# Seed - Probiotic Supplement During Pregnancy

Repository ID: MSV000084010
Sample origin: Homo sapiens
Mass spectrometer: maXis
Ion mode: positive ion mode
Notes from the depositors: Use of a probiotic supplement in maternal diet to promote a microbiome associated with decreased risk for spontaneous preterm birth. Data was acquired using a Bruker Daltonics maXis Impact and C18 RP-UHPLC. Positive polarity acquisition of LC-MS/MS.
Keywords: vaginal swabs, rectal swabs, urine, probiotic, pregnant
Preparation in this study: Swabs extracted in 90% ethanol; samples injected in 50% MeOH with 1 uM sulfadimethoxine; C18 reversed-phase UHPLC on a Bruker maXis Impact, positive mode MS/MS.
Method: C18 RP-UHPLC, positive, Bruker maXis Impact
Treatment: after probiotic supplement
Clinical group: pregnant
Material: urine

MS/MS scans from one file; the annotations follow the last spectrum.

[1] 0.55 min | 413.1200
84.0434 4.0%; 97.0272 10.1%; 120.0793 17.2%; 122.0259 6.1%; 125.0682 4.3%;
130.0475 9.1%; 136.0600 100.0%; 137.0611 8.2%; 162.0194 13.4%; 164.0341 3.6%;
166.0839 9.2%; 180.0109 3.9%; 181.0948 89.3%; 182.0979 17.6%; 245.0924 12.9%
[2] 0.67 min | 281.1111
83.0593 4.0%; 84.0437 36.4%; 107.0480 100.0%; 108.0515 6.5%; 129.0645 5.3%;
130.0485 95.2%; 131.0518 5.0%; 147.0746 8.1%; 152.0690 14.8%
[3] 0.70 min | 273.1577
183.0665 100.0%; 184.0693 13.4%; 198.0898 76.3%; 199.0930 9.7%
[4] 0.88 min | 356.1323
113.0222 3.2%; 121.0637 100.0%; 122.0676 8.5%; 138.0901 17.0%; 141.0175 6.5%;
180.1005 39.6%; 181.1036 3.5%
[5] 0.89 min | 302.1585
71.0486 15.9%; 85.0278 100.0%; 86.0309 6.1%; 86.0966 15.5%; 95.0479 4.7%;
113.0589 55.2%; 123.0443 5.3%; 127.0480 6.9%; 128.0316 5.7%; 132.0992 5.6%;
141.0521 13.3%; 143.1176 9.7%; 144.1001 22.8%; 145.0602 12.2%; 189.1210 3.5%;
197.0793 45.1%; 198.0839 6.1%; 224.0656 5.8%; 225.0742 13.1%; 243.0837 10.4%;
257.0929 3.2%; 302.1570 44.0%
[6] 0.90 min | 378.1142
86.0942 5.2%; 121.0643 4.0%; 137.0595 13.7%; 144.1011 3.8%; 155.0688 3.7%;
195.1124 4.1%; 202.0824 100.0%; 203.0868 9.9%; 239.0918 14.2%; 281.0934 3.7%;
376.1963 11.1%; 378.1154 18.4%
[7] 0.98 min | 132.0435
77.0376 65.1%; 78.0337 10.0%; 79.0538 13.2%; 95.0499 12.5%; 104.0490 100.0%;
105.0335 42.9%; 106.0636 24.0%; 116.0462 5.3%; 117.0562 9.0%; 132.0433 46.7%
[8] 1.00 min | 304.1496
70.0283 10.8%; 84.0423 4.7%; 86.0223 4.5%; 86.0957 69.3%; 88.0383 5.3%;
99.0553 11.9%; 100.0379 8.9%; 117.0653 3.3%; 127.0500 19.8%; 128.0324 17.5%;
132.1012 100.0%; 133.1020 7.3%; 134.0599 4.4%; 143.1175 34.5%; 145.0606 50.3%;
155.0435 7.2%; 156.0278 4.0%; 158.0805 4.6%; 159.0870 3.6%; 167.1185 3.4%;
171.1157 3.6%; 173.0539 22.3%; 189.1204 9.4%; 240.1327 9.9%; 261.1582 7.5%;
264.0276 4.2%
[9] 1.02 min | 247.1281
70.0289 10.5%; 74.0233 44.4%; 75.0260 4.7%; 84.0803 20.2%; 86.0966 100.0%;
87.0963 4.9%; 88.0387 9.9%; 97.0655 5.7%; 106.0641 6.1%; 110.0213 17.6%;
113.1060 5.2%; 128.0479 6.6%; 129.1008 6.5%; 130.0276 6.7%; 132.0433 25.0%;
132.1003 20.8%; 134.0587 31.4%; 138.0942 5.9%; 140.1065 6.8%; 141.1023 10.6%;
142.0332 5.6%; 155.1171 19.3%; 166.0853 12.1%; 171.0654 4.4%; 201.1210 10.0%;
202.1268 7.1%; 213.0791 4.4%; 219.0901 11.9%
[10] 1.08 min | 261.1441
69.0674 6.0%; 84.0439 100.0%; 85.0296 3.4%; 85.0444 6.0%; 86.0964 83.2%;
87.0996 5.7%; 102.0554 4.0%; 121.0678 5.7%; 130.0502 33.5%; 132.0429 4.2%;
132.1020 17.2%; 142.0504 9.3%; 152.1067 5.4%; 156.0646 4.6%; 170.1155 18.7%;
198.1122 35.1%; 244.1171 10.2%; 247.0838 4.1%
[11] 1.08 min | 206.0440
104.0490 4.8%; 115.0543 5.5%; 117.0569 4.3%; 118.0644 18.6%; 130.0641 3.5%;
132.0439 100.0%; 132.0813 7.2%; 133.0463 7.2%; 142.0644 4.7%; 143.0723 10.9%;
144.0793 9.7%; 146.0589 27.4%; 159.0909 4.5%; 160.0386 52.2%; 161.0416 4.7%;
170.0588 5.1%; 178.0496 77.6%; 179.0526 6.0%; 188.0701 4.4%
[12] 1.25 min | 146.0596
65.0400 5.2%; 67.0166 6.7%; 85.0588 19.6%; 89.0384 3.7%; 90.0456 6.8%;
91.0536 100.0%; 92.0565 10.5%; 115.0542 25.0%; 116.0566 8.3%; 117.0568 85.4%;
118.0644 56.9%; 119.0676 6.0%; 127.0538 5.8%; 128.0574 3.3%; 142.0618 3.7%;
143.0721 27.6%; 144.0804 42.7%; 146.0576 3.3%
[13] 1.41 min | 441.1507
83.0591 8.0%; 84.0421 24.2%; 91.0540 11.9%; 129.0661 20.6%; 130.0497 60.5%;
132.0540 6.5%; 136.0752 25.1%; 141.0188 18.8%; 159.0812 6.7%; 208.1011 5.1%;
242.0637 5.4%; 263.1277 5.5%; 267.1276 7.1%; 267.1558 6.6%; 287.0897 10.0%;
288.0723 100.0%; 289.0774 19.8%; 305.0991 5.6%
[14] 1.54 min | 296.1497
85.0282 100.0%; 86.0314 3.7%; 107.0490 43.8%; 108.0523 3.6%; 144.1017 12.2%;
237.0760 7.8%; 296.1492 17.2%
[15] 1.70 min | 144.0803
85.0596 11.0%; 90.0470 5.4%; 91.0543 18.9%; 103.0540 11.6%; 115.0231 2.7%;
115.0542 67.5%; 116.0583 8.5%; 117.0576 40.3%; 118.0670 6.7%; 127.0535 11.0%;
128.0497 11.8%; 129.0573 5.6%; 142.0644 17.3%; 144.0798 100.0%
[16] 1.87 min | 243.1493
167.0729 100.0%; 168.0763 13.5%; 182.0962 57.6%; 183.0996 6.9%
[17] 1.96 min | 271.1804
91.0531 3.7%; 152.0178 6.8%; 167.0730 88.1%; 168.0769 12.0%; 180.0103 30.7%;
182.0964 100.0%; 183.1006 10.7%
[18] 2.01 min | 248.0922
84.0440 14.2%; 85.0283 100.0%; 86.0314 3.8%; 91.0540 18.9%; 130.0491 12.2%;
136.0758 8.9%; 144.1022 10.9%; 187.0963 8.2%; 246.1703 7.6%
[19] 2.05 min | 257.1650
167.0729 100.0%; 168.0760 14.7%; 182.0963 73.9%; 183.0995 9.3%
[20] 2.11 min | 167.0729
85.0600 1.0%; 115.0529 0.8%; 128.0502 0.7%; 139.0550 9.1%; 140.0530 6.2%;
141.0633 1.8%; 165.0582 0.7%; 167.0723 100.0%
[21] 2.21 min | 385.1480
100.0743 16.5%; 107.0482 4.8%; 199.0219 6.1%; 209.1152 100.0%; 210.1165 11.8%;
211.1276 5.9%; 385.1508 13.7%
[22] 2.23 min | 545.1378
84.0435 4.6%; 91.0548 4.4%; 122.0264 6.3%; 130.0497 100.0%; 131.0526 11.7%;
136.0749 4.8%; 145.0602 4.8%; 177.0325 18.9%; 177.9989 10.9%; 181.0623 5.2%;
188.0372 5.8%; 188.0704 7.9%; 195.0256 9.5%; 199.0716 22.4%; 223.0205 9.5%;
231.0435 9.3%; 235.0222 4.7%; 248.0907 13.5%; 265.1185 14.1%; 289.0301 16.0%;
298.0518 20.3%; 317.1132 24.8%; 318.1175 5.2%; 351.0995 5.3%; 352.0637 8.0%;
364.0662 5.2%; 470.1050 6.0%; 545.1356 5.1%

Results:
1 (413.1200): Likely formula C15H20N6O6S ([M+H]+, ion C15H21N6O6S+). Class: 5'-deoxyribonucleosides.
Annotated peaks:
  136.0600 C4H10NO4+
  122.0259 C3H8NO2S+
  120.0793 C8H10N+
  84.0434 C4H6NO+
Candidates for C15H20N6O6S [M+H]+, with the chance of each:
  CC(=O)NC(CSCC1OC(n2cnc3c(N)ncnc32)C(O)C1O)C(=O)O (in silico): 0.22
  not listed: 0.78
2 (281.1111): Likely formula C13H16N2O5 ([M+H]+, ion C13H17N2O5+).
Annotated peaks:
  152.0690 C8H10NO2+
  130.0485 C5H8NO3+
  129.0645 C5H9N2O2+
  107.0480 C7H7O+
  84.0437 C4H6NO+
  83.0593 C4H7N2+
Candidates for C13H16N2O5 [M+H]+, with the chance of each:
  NC(=O)CCC(NC(=O)Cc1ccc(O)cc1)C(=O)O (in silico): 0.21
  3-hydroxyphenylacetoylglutamine, NC(=O)CCC(NC(=O)Cc1cccc(O)c1)C(=O)O: 0.08
  not listed: 0.71
3 (273.1577): Likely formula C16H20N2O2 ([M+H]+, ion C16H21N2O2+).
Annotated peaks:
  198.0898 C13H12NO+ (loss of C3H9NO)
  183.0665 C12H9NO+•
Candidates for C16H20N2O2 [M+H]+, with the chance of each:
  4-[1-[2-(methylamino)ethoxy]-1-pyridin-2-ylethyl]phenol, CNCCOC(C)(c1ccc(O)cc1)c1ccccn1: 0.09
  CNCCOC(C)(c1cccc(O)c1)c1ccccn1 (in silico): 0.04
  not listed: 0.87
4 (356.1323): Likely formula C16H21NO8 ([M+H]+, ion C16H22NO8+).
Annotated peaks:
  180.1005 C10H14NO2+
  141.0175 C6H5O4+
  138.0901 C8H12NO+
  121.0637 C8H9O+
Candidates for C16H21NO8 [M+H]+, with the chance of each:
  CC(=O)NCCc1ccc(OC2OC(C(=O)O)C(O)C(O)C2O)cc1 (in silico): 0.21
  not listed: 0.79
5 (302.1585): acylcarnitine; CAR 7:2;O2; C14H23NO6; [M+H]+.
Annotated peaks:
  302.1570 C14H24NO6+ (precursor)
  225.0742 C11H13O5+ (loss of C3H11NO)
  197.0793 C10H13O4+
  123.0443 C7H7O2+
  113.0589 C6H9O2+
  95.0479 C6H7O+
  86.0966 C5H12N+
  85.0278 C4H5O2+
  71.0486 C4H7O+
6 (378.1142): Likely formula C16H21NO8 ([M+Na]+, ion C16H21NNaO8+). This ion alone may not settle the call.
Annotated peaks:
  378.1154 C16H21NNaO8+ (precursor)
  239.0918 C12H15O5+
  202.0824 C10H13NNaO2+
  137.0595 C8H9O2+
  121.0643 C8H9O+
7 (132.0435): The ion is C8H6NO+.
Annotated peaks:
  132.0433 C8H6NO+ (precursor)
  105.0335 C7H5O+ (loss of HCN)
  104.0490 C7H6N+ (loss of CO)
  78.0337 C5H4N+ (loss of C3H2O)
  77.0376 C6H5+ (loss of C2HNO)
Candidates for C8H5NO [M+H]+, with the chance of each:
  4-cyanobenzaldehyde, N#Cc1ccc(C=O)cc1: 0.09
  indol-5-one, O=C1C=CC2=NC=CC2=C1: 0.04
  3-methylidene-6-oxocyclohexa-1,4-diene-1-carbonitrile, C=C1C=CC(=O)C(C#N)=C1: 0.03
  not listed: 0.84
8 (304.1496): Likely formula C12H21N3O6 ([M+H]+, ion C12H22N3O6+).
Annotated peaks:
  240.1327 C11H18N3O3+ (loss of CH2O2 + H2O)
  158.0805 C7H12NO3+
  156.0278 C6H6NO4+
  155.0435 C6H7N2O3+
  145.0606 C5H9N2O3+
  143.1175 C7H15N2O+
  134.0599 C8H8NO+
  132.1012 C6H14NO2+
  127.0500 C5H7N2O2+
  100.0379 C4H6NO2+
  99.0553 C4H7N2O+
  88.0383 C3H6NO2+
  86.0957 C5H12N+
  86.0223 C3H4NO2+
  70.0283 C3H4NO+
Candidates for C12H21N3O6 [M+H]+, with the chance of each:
  Asp-Gly-Leu, CC(C)CC(NC(=O)CNC(=O)C(N)CC(=O)O)C(=O)O: 0.16
  Asp-Gly-Ile, CCC(C)C(NC(=O)CNC(=O)C(N)CC(=O)O)C(=O)O: 0.09
  not listed: 0.75
9 (247.1281): Likely formula C10H18N2O5 ([M+H]+, ion C10H19N2O5+).
Annotated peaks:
  171.0654 C8H11O4+ (loss of C2H8N2O)
  166.0853 C9H12NO2+ (loss of CH7NO3)
  155.1171 C8H15N2O+ (loss of C2H4O4)
  141.1023 C7H13N2O+
  140.1065 C8H14NO+
  134.0587 C8H8NO+
  132.0433 C8H6NO+
  129.1008 C6H13N2O+
  113.1060 C6H13N2+
  106.0641 C7H8N+
  97.0655 C6H9O+
  88.0387 C3H6NO2+
  86.0966 C5H12N+
  84.0803 C5H10N+
  74.0233 C2H4NO2+
  70.0289 C3H4NO+
Candidates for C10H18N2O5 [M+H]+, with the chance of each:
  aspartylleucine, CC(C)CC(NC(=O)C(N)CC(=O)O)C(=O)O: 0.09
  beta-Aspartylleucine, CC(C)CC(NC(=O)CC(N)C(=O)O)C(=O)O: 0.06
  Asp-Ile, CCC(C)C(NC(=O)C(N)CC(=O)O)C(=O)O: 0.03
  not listed: 0.82
10 (261.1441): Putatively gamma-Glutamylleucine (C11H20N2O5, [M+H]+): CC(C)CC(NC(=O)CCC(N)C(=O)O)C(=O)O Regioisomers cannot be ruled out by MS2.
Annotated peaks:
  198.1122 C10H16NO3+ (loss of CH5NO2)
  152.1067 C9H14NO+
  142.0504 C6H8NO3+
  132.1020 C6H14NO2+
  130.0502 C5H8NO3+
  86.0964 C5H12N+
  84.0439 C4H6NO+
11 (206.0440): C10H7NO4, [M+H]+: xanthurenic acid or an isomer (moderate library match). c12cccc(O)c1nc(C(=O)O)cc2O.
Annotated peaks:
  178.0496 C9H8NO3+ (loss of CO)
  160.0386 C9H6NO2+ (loss of CH2O2)
  132.0439 C8H6NO+ (loss of C2H2O3)
  104.0490 C7H6N+
12 (146.0596): The ion is C9H8NO+. Class: Indoles and derivatives.
Annotated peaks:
  118.0644 C8H8N+ (loss of CO)
  117.0568 C8H7N+•
  91.0536 C7H7+ (loss of C2HNO)
  67.0166 C4H3O+ (loss of C5H5N)
13 (441.1507): Likely formula C19H24N2O10 ([M+H]+, ion C19H25N2O10+).
Annotated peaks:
  288.0723 C11H14NO8+
  287.0897 C16H15O5+
  263.1277 C15H19O4+
  242.0637 C10H12NO6+
  159.0812 C11H11O+
  141.0188 C6H5O4+
  136.0752 C8H10NO+
  130.0497 C5H8NO3+
  129.0661 C5H9N2O2+
  91.0540 C7H7+
  83.0591 C4H7N2+
Candidates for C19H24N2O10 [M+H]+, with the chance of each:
  NC(=O)CCC(NC(=O)Cc1ccccc1)C(=O)OC1OC(C(=O)O)C(O)C(O)C1O (in silico): 0.13
  not listed: 0.87
14 (296.1497): The ion is C15H22NO5+.
Annotated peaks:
  296.1492 C15H22NO5+ (precursor)
  237.0760 C12H13O5+ (loss of C3H9N)
  144.1017 C7H14NO2+
  107.0490 C7H7O+
  85.0282 C4H5O2+
Candidates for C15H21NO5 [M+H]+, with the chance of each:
  4-hydroxyphenylacetoylcarnitine, C[N+](C)(C)CC(CC(=O)[O-])OC(=O)Cc1ccc(O)cc1: 0.28
  C[N+](C)(C)CC(CC(=O)[O-])OC(=O)Cc1cccc(O)c1 (in silico): 0.03
  not listed: 0.69
15 (144.0803): The ion is C10H10N+.
Annotated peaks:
  144.0798 C10H10N+ (precursor)
  128.0497 C9H6N+ (loss of CH4)
  127.0535 C10H7+ (loss of NH3)
  117.0576 C8H7N+•
  115.0542 C9H7+ (loss of CH3N)
  103.0540 C8H7+ (loss of C2H3N)
  91.0543 C7H7+ (loss of C3H3N)
16 (243.1493): The ion is C15H19N2O+.
Annotated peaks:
  182.0962 C13H12N+ (loss of C2H7NO)
  167.0729 C12H9N+•
Candidates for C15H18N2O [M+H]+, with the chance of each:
  2-(1-phenyl-1-pyridin-2-ylethoxy)ethanamine, CC(OCCN)(c1ccccc1)c1ccccn1: 0.16
  C[N+](C)([O-])CC(c1ccccc1)c1ccccn1 (in silico): 0.03
  not listed: 0.81
17 (271.1804): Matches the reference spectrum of Doxylamine. Formula C17H22N2O, ion [M+H]+, structure CN(C)CCOC(C)(c1ccccc1)c1ccccn1.
Annotated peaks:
  182.0964 C13H12N+ (piece *C(C)(c1ccccc1)c1ccccn1)
  167.0730 C12H9N+•
18 (248.0922): Likely formula C13H13NO4 ([M+H]+, ion C13H14NO4+).
Annotated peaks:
  136.0758 C8H10NO+
  130.0491 C5H8NO3+
  91.0540 C7H7+
  85.0283 C4H5O2+
  84.0440 C4H6NO+
19 (257.1650): Likely formula C16H20N2O ([M+H]+, ion C16H21N2O+).
Annotated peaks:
  182.0963 C13H12N+ (loss of C3H9NO)
  167.0729 C12H9N+•
Candidates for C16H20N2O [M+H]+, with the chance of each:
  N-methyl-2-(1-phenyl-1-pyridin-2-ylethoxy)ethanamine, CNCCOC(C)(c1ccccc1)c1ccccn1: 0.24
  not listed: 0.76
20 (167.0729): Unknown.
21 (385.1480): Likely formula C16H26O9 ([M+Na]+, ion C16H26NaO9+).
Annotated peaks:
  209.1152 C10H18NaO3+
  107.0482 C7H7O+
22 (545.1378): Likely formula C21H28N4O9S2 ([M+H]+, ion C21H29N4O9S2+).
Annotated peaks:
  545.1356 C21H29N4O9S2+ (precursor)
  470.1050 C19H24N3O7S2+ (loss of C2H5NO2)
  265.1185 C13H17N2O4+
  248.0907 C13H14NO4+
  199.0716 C8H11N2O4+
  188.0704 C11H10NO2+
  188.0372 C7H10NO3S+
  145.0602 C5H9N2O3+
  136.0749 C8H10NO+
  130.0497 C5H8NO3+
  122.0264 C3H8NO2S+
  91.0548 C7H7+
  84.0435 C4H6NO+
Candidates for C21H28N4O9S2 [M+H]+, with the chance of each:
  NC(CSSCC(NC(=O)CCC(NC(=O)Cc1ccccc1)C(=O)O)C(=O)NCC(=O)O)C(=O)O (in silico): 0.20
  not listed: 0.80
